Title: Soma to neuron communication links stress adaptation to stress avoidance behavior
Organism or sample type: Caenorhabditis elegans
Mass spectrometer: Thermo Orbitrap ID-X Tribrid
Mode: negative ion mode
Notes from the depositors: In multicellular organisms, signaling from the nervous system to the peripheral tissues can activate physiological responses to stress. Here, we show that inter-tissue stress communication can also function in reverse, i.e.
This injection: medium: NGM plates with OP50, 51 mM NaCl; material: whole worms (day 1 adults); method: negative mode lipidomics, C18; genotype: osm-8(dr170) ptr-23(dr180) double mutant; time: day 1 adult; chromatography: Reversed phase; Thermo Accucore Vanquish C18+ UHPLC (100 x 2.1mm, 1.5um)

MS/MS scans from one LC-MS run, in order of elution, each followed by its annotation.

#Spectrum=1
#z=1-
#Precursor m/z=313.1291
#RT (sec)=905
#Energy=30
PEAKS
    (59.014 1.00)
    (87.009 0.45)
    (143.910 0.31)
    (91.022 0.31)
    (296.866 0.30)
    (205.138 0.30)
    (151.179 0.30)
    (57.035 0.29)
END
Ion formula C15H21O7-; adduct and structure open. Another ion of the same compound would help confirm this.
Annotated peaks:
m/z 87.009 C3H3O3-
m/z 59.014 C2H3O2-
m/z 57.035 C3H5O-

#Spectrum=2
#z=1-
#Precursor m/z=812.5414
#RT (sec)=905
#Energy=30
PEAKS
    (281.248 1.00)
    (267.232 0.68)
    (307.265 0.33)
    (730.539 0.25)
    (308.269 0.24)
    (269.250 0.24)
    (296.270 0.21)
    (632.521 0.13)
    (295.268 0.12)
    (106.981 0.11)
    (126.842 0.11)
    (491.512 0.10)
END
Not annotated.

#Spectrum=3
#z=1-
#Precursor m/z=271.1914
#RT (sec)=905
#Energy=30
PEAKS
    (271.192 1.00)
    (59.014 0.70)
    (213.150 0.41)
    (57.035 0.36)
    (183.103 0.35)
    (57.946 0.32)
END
Ion formula C15H27O4-; adduct and structure open.
Annotated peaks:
m/z 271.192 C15H27O4- (precursor)
m/z 213.150 C12H21O3- loss of C3H6O
m/z 183.103 C10H15O3- loss of C5H12O
m/z 59.014 C2H3O2-
m/z 57.035 C3H5O-

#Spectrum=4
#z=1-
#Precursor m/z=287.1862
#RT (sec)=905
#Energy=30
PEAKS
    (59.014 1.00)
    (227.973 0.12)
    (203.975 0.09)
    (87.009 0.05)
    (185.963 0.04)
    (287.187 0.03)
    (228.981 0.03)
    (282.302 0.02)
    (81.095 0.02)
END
Ion formula C15H27O5-; adduct and structure open. Another ion of the same compound would help confirm this.
Annotated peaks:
m/z 287.187 C15H27O5- (precursor)
m/z 87.009 C3H3O3-
m/z 59.014 C2H3O2-

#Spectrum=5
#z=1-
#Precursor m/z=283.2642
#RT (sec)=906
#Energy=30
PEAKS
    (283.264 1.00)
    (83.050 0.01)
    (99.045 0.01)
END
Ion formula C18H35O2-; adduct and structure open. Likely class: Fatty Acyls. Possibly formed in the source.
Annotated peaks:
m/z 283.264 C18H35O2- (precursor)
m/z 99.045 C5H7O2- loss of C13H28
m/z 83.050 C5H7O-

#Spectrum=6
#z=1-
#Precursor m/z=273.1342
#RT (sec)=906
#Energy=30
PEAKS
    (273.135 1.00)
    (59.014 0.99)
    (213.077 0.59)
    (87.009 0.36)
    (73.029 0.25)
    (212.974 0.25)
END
Ion formula C13H21O6-; adduct and structure open.
Annotated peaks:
m/z 273.135 C13H21O6- (precursor)
m/z 213.077 C10H13O5- loss of C3H8O
m/z 87.009 C3H3O3- loss of C10H18O3
m/z 73.029 C3H5O2-
m/z 59.014 C2H3O2-

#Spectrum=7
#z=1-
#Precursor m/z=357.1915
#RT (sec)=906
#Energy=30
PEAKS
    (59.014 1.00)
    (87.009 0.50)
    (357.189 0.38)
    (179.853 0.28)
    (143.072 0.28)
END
Ion formula C18H29O7-; adduct and structure open.
Annotated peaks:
m/z 357.189 C18H29O7- (precursor)
m/z 143.072 C7H11O3-
m/z 87.009 C3H3O3-
m/z 59.014 C2H3O2-

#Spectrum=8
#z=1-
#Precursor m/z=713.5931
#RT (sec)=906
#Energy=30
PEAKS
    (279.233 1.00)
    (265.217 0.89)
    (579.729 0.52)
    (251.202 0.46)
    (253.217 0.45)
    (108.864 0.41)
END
No annotation.
